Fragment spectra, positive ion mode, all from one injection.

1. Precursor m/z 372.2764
strong (>30%): 93.070 [C7H9+]
medium (5-30%): 111.081 [C7H11O+] 91.054 [C7H7+] 81.070 [C6H9+] 125.096 95.086 [C7H11+] 83.086 [C6H11+] 109.101 [C8H13+] 95.049 [C6H7O+] 107.086 [C8H11+] 57.070 [C4H9+] 55.055 [C4H7+] 67.055 [C5H7+] 121.101 55.018 [C3H3O+] 94.073 97.101 85.029 123.081 69.070 [C5H9+] 99.080 [C6H11O+] 71.086 [C5H11+] 127.112 [C8H15O+]
weak (<5%): 99.044 71.050 [C4H7O+] 133.101 109.065 [C7H9O+] 119.086 [C9H11+] 209.117 167.107 337.238 135.117 [C10H15+] 79.054 [C6H7+] 155.107 139.112 [C9H15O+] 83.049 [C5H7O+]
Interpretation: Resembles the [M+NH4]+ spectrum of 14-hydroxy-14-(hydroxymethyl)-5,9-dimethyltetracyclo[11.2.1.0,.0,]hexadecane-5-carboxylic acid (CC1(C(=O)O)CCCC2(C)C3CCC4CC3(CCC12)CC4(O)CO, m/z 354.2639); the precursor differs by +H2O. Ion formula C20H38NO5+. The formula is firmer than the structure. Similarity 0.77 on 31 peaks. Retention time: 3.9 min.

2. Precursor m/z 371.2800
strong (>30%): 95.086 [C7H11+] 81.070 [C6H9+] 169.122 [C10H17O2+] 109.101 [C8H13+] 353.269 105.034 [C7H5O+] 163.075 279.232 [C18H31O2+ (loss of C3H8O3)] 67.055 [C5H7+] 57.070 [C4H9+] 93.070 [C7H9+] 127.112 [C8H15O+] 123.117 [C9H15+] 69.070 [C5H9+] 107.086 [C8H11+] 121.101
medium (5-30%): 135.117 [C10H15+] 83.086 [C6H11+] 97.101 [C7H13+] 125.096 71.086 [C5H11+] 147.117 [C11H15+] 99.080 [C6H11O+] 354.273 153.128 [C10H17O+] 149.133 [C11H17+] 119.085 [C9H11+] 133.101 139.112 [C9H15O+] 137.133 [C10H17+] 55.055 [C4H7+] 165.128 [C11H17O+] 79.054 [C6H7+] 278.220 97.065 280.235
Interpretation: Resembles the [M+H]+ spectrum of FA 18:1;O2 (m/z 315.2530); the precursor differs by +C3H4O. That gives C21H38O5 ([M+H]+). The link is tentative. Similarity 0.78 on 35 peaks. Retention time: 4.1 min.

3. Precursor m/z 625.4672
strong (>30%): 277.216 [C18H29O2+] 81.070 [C6H9+] 195.138 [C12H19O2+] 295.226 [C18H31O3+] 67.055 [C5H7+] 173.118 [C9H17O3+] 95.086 [C7H11+] 109.101 [C8H13+] 93.070 [C7H9+] 125.096 151.112 [C10H15O+] 149.133 [C11H17+] 97.101 [C7H13+] 121.101 99.080 [C6H11O+] 83.086 [C6H11+] 189.112 [C9H17O4+] 107.086 [C8H11+]
medium (5-30%): 71.086 [C5H11+] 133.101 213.148 [C12H21O3+] 135.117 [C10H15+] 119.086 [C9H11+] 155.107 [C9H15O2+] 79.054 [C6H7+] 147.117 [C11H15+] 161.132 [C12H17+] 69.070 [C5H9+] 105.070 [C8H9+] 55.055 [C4H7+] 278.219 111.080 [C7H11O+] 139.112 [C9H15O+] 91.054 [C7H7+] 177.127 [C12H17O+] 163.112 [C11H15O+]
Interpretation: Ion formula C36H65O8+; adduct and structure open. Estimated probability 0.96. Retention time: 2.9 min.

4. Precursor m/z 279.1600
strong (>30%): 279.157 [precursor] 109.065 [C7H9O+] 261.149 [C16H21O3+ (loss of H2O)] 243.138 [C16H19O2+ (loss of 2 H2O)]
medium (5-30%): 149.096 71.049 [C4H7O+] 163.112 [C11H15O+] 107.086 [C8H11+] 125.096 81.070 [C6H9+] 111.080 [C7H11O+] 95.086 [C7H11+] 123.080 93.070 [C7H9+] 105.070 [C8H9+] 133.101 119.086 [C9H11+] 260.126 95.049 [C6H7O+] 135.080 121.101 151.075 [C9H11O2+] 145.101 [C11H13+] 175.112 [C12H15O+] 175.076 [C11H11O2+] 99.044 [C5H7O2+] 137.096 [C9H13O+] 151.112 [C10H15O+] 127.112 [C8H15O+] 125.060 [C7H9O2+] 107.049 [C7H7O+] 97.065 [C6H9O+] 153.091 [C9H13O2+] 121.065 [C8H9O+] 109.101 [C8H13+] 147.117 [C11H15+]
Interpretation: Likely formula C16H22O4 ([M+H]+, ion C16H23O4+). Estimated probability 0.92. Retention time: 2.5 min.

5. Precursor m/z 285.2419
strong (>30%): 211.206 [C14H27O+ (loss of C3H6O2)] 95.086 [C7H11+] 81.070 [C6H9+] 109.101 [C8H13+] 203.180 [C15H23+ (loss of C2H10O3)] 69.070 [C5H9+] 221.190 [C15H25O+ (loss of C2H8O2)] 67.055 [C5H7+] 97.101 [C7H13+] 123.117 [C9H15+]
medium (5-30%): 83.086 [C6H11+] 239.201 [C15H27O2+ (loss of C2H6O)] 133.101 121.101 137.133 [C10H17+] 147.117 [C11H15+] 71.049 [C4H7O+] 119.086 [C9H11+] 57.070 [C4H9+] 55.055 [C4H7+] 111.117 [C8H15+] 212.209 71.086 [C5H11+] 137.096 [C9H13O+] 107.086 [C8H11+] 93.070 [C7H9+] 193.195 [C14H25+ (loss of C3H8O3)] 151.112 [C10H15O+] 99.080 [C6H11O+] 101.060 [C5H9O2+] 135.117 [C10H15+] 105.070 [C8H9+] 161.132 85.101 [C6H13+] 204.183 96.089
Interpretation: Likely formula C17H32O3 ([M+H]+, ion C17H33O3+). Estimated probability 0.75. Retention time: 4.1 min.

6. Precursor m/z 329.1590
strong (>30%): 149.096 107.049 [C7H7O+] 109.065 [C7H9O+] 85.028 [C4H5O2+]
medium (5-30%): 121.065 [C8H9O+] 121.101 97.028 [C5H5O2+] 107.086 [C8H11+] 69.034 [C4H5O+] 93.070 [C7H9+] 167.107 [C10H15O2+] 127.039 [C6H7O3+] 95.049 [C6H7O+] 131.086 [C10H11+] 329.158 [precursor] 145.050 [C6H9O4+] 150.100 99.044 [C5H7O2+] 133.065 [C9H9O+] 81.034 [C5H5O+] 108.052 137.096 [C9H13O+] 105.070 [C8H9+] 79.054 [C6H7+] 61.029 [C2H5O2+]
weak (<5%): 81.070 [C6H9+] 145.065 [C10H9O+] 71.049 [C4H7O+] 147.080 [C10H11O+] 91.054 [C7H7+] 109.028 55.018 149.061 311.148 191.107 233.117
Interpretation: Likely formula C16H24O7 ([M+H]+, ion C16H25O7+). Estimated probability 0.77. Retention time: 1.7 min.

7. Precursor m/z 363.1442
strong (>30%): 167.070 [C9H11O3+]
medium (5-30%): 185.081 [C9H13O4+] 168.074 153.055 [C8H9O3+] 181.050 [C9H9O4+] 123.044 [C7H7O2+]
weak (<5%): 313.107 [C18H17O5+ (loss of CH6O2)] 191.070 183.066
Interpretation: Likely formula C19H22O7 ([M+H]+, ion C19H23O7+). Estimated probability 0.95. Retention time: 1.5 min.

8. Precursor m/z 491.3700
strong (>30%): 235.130 [C12H20NaO3+] 491.373 [precursor] 143.107 [C8H15O2+]
medium (5-30%): 189.091 [C12H13O2+] 236.134 81.070 [C6H9+] 89.060 95.086 [C7H11+] 185.052 69.070 [C5H9+] 290.721 57.071 [C4H9+] 305.118 300.021 97.101 [C7H13+] 70.957 100.004 69.963
Interpretation: Likely formula C28H52O5 ([M+Na]+, ion C28H52NaO5+). Estimated probability 0.93. Retention time: 5.6 min.

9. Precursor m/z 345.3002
strong (>30%): 245.226 [C18H29+] 263.237 [C18H31O+ (loss of C2H10O3)] 95.086 [C7H11+] 81.070 [C6H9+] 83.086 [C6H11+] 97.101 [C7H13+] 109.101 [C8H13+] 105.034 164.079 69.070 [C5H9+] 163.075 133.101 183.102 121.101 119.086 [C9H11+]
medium (5-30%): 57.070 [C4H9+] 67.055 [C5H7+] 123.117 [C9H15+] 147.117 [C11H15+] 161.133 [C12H17+] 93.070 [C7H9+] 135.117 [C10H15+] 107.086 [C8H11+] 111.117 [C8H15+] 71.086 [C5H11+] 106.037 137.096 [C9H13O+] 149.133 [C11H17+] 264.240 246.230 163.148 [C12H19+] 105.070 [C8H9+] 55.055 [C4H7+] 175.148 [C13H19+] 179.179 [C13H23+] 165.092
Interpretation: Likely formula C20H40O4 ([M+H]+, ion C20H41O4+). Likely class: Fatty Acyls. Estimated probability 0.98. Retention time: 4.5 min.
Chance of each structure for C20H40O4 [M+H]+: ethyl 10,18-dihydroxyoctadecanoate, CCOC(=O)CCCCCCCCC(O)CCCCCCCCO (9%); ethyl 9,18-dihydroxyoctadecanoate, CCOC(=O)CCCCCCCC(O)CCCCCCCCCO (7%); none of these (84%)

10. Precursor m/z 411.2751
strong (>30%): 411.272 [precursor]
medium (5-30%): 99.044 [C5H7O2+] 125.096 95.086 [C7H11+] 109.101 [C8H13+] 81.070 [C6H9+] 107.085 [C8H11+]
weak (<5%): 127.112 [C8H15O+] 93.070 [C7H9+] 123.080 109.065 [C7H9O+] 71.049 [C4H7O+] 223.133 [C13H19O3+] 121.101 205.122 [C13H17O2+] 111.080 [C7H11O+] 99.080 [C6H11O+] 163.112 [C11H15O+] 133.101 85.065 [C5H9O+] 119.085 [C9H11+] 97.065 [C6H9O+] 149.096 155.107 [C9H15O2+] 209.117 [C12H17O3+] 83.049 [C5H7O+] 147.117 [C11H15+] 183.102 [C10H15O3+] 127.075 [C7H11O2+] 137.096 [C9H13O+] 165.091 [C10H13O2+] 95.049 [C6H7O+] 105.070 [C8H9+] 165.127 [C11H17O+] 151.112 [C10H15O+] 67.055 [C5H7+]
Interpretation: Ion formula C23H39O6+; adduct and structure open. Another ion of the same compound would help confirm this. Estimated probability 0.92. Retention time: 3.4 min.

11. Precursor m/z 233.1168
strong (>30%): 233.117 [precursor] 173.096 [C12H13O+ (loss of C2H4O2)] 201.091 [C13H13O2+ (loss of CH4O)] 145.065 [C10H9O+ (loss of C4H8O2)]
medium (5-30%): 145.101 [C11H13+ (loss of C3H4O3)] 158.073 [C11H10O+•] 192.078 [C11H12O3+•] 187.112 [C13H15O+ (loss of CH2O2)] 107.086 [C8H11+] 215.108 [C14H15O2+ (loss of H2O)] 59.050 [C3H7O+] 217.107 174.100 125.096 141.070 [C11H9+ (loss of C3H8O3)] 169.065 [C12H9O+ (loss of C2H8O2)] 173.060 [C11H9O2+ (loss of C3H8O)] 71.049 [C4H7O+] 205.086 [C12H13O3+ (loss of C2H4)] 202.094 117.070 [C9H9+] 87.044 [C4H7O2+] 95.086 [C7H11+] 81.070 [C6H9+] 143.086 [C11H11+ (loss of C3H6O3)] 93.070 [C7H9+] 155.085 [C12H11+ (loss of C2H6O3)] 105.070 [C8H9+] 197.117 159.081 [C11H11O+ (loss of C3H6O2)] 175.112 [C12H15O+ (loss of C2H2O2)] 191.071 [C11H11O3+ (loss of C3H6)] 79.054 [C6H7+] 119.086 [C9H11+] 83.049 [C5H7O+] 177.054 [C10H9O3+ (loss of C4H8)]
Interpretation: Ion formula C14H17O3+; adduct and structure open. Estimated probability 1.00. Retention time: 2.0 min.

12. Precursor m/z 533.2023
strong (>30%): 167.070 [C9H11O3+] 217.086 [C13H13O3+]
medium (5-30%): 231.102 [C14H15O3+] 73.029 [C3H5O2+] 383.149 [C22H23O6+] 107.049 [C7H7O+] 181.086 [C10H13O3+] 385.165 [C22H25O6+] 199.076 [C13H11O2+] 168.074 215.070 [C13H11O3+] 247.096 [C14H15O4+] 57.034 [C3H5O+] 218.089 191.143 [C13H19O+] 179.070 [C10H11O3+] 187.075 [C12H11O2+]
weak (<5%): 155.070 [C8H11O3+] 171.080 [C12H11O+] 181.050 [C9H9O4+] 123.044 231.170 205.085 232.105 384.153 265.141
Interpretation: Ion formula C27H33O11+; adduct and structure open. Estimated probability 0.99. Retention time: 2.3 min.

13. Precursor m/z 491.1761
strong (>30%): 185.081 [C9H13O4+] 127.039 [C6H7O3+] 103.039 [C4H7O3+] 295.132 [C19H19O3+] 85.029 [C4H5O2+] 145.050 [C6H9O4+] 181.050 [C9H9O4+] 237.091 [C16H13O2+]
medium (5-30%): 153.054 [C8H9O3+] 163.060 [C6H11O5+] 99.044 [C5H7O2+] 109.028 [C6H5O2+] 275.092 97.028 [C5H5O2+] 182.053 251.091 [C13H15O5+] 267.156 258.133 209.081 [C11H13O4+] 293.098 241.086 [C15H13O3+] 276.144 167.070 [C9H11O3+] 227.092 [C11H15O5+] 311.127 [C19H19O4+] 123.117 [C9H15+] 187.060 [C8H11O5+] 123.044 [C7H7O2+] 181.086 [C10H13O3+] 95.049 [C6H7O+] 216.124 109.065 [C7H9O+] 186.084 81.034 [C5H5O+] 69.034 [C4H5O+] 221.081 [C12H13O4+]
Interpretation: Likely formula C21H30O13 ([M+H]+, ion C21H31O13+). Likely class: Saccharolipids. Estimated probability 0.97. Retention time: 2.0 min.
Chance of each structure for C21H30O13 [M+H]+: COc1cc(OC2OC(COC(=O)CC(C)(O)CC(=O)O)C(O)C(O)C2O)cc(OC)c1OC (in silico) (21%); none of these (79%)

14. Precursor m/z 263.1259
strong (>30%): 263.125 [precursor] 227.128 [C12H19O4+ (loss of CHNa)] 191.107 [C12H15O2+ (loss of CH5NaO2)]
medium (5-30%): 189.112 [C9H17O4+ (loss of C4H3Na)] 181.122 [C11H17O2+ (loss of C2H3NaO2)] 163.112 [C11H15O+] 111.044 [C6H7O2+] 125.096 228.131 109.101 [C8H13+] 209.117 [C12H17O3+ (loss of CH3NaO)] 229.107 107.086 [C8H11+] 124.120 178.159 67.055 [C5H7+] 81.070 [C6H9+] 97.101 [C7H13+] 173.096 [C12H13O+ (loss of CH7NaO3)] 93.070 [C7H9+] 153.128 [C10H17O+] 188.136 147.117 [C11H15+] 123.117 [C9H15+] 192.110 121.101 109.065 [C7H9O+] 135.117 [C10H15+] 171.101 [C9H15O3+ (loss of C4H5NaO)] 119.086 [C9H11+]
weak (<5%): 99.044 [C5H7O2+] 133.101 145.101 [C11H13+] 149.096 111.081 [C7H11O+] 244.163
Interpretation: Ion formula C13H20NaO4+; adduct and structure open. Another ion of the same compound would help confirm this. Estimated probability 0.96. Retention time: 2.4 min.

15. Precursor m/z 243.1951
strong (>30%): 99.080 [C6H11O+] 71.086 [C5H11+] 95.086 [C7H11+] 81.070 [C6H9+] 123.080 109.101 [C8H13+] 59.050
medium (5-30%): 83.086 [C6H11+] 123.117 [C9H15+] 97.101 [C7H13+] 189.164 [C14H21+ (loss of 3 H2O)] 133.101 107.086 [C8H11+] 85.065 [C5H9O+] 69.070 [C5H9+] 67.055 [C5H7+] 93.070 [C7H9+] 151.075 55.055 [C4H7+] 125.096 119.085 [C9H11+] 71.049 207.174 [C14H23O+ (loss of 2 H2O)] 243.192 105.070 [C8H9+] 109.065 [C7H9O+] 57.070 [C4H9+] 207.138 111.080 [C7H11O+] 179.180 121.101 99.044 [C5H7O2+] 97.065 [C6H9O+] 147.117 [C11H15+ (loss of C3H12O3)] 79.054 [C6H7+] 95.049 [C6H7O+]
Interpretation: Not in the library, but it fragments like 16-hydroxypalmitic acid (O=C(O)CCCCCCCCCCCCCCCO) offset by -30.0470 = -C2H6. Likely C14H26O3, observed as [M+H]+. Treat the relationship as a lead only. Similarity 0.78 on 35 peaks. Retention time: 3.7 min.

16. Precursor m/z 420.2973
strong (>30%): 229.143 [C12H21O4+] 81.070 [C6H9+] 125.096 95.086 [C7H11+] 109.101 [C8H13+] 167.070 [C9H11O3+] 107.086 [C8H11+] 133.101 93.070 [C7H9+] 67.055 [C5H7+] 97.101 [C7H13+] 275.200 [C18H27O2+] 269.175 123.081 97.065 [C6H9O+] 121.101 111.080 [C7H11O+] 83.086 [C6H11+] 119.086 [C9H11+] 149.096 95.049 [C6H7O+] 79.054 [C6H7+] 227.128 [C12H19O4+] 85.065 [C5H9O+] 151.112 [C10H15O+] 71.049 [C4H7O+] 99.044 [C5H7O2+] 109.065 [C7H9O+] 349.238 [C21H33O4+ (loss of H9NO3)] 217.143 [C11H21O4+] 137.096 [C9H13O+] 135.080 367.249 [C21H35O5+ (loss of 2 H2O + NH3)] 173.117 [C9H17O3+] 131.086 [C10H11+] 59.050 [C3H7O+]
Interpretation: Likely formula C21H38O7 ([M+NH4]+, ion C21H42NO7+). Estimated probability 0.95. Retention time: 2.7 min.

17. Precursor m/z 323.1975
strong (>30%): 137.000 [C5H6KO2+]
medium (5-30%): 211.073 [C9H16KO3+] 155.010 [C5H8KO3+] 267.135 [C13H24KO3+ (loss of C4H8)]
weak (<5%): 193.062 [C9H14KO2+] 138.003 71.086 109.005
Interpretation: Ion formula C17H32KO3+; adduct and structure open. Another ion of the same compound would help confirm this. Estimated probability 0.92. Retention time: 4.0 min.

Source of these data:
Species: Homo sapiens
MS platform: Q Exactive
Study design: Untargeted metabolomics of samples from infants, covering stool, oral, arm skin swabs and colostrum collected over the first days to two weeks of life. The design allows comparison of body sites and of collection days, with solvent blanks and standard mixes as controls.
Sample: material: oral cavity swab; time: day 6; method: C18 reverse phase, positive ESI, Q Exactive; extract: ethanol-water (9:1)
Tags: SEED, untargeted metabolomics, fecal
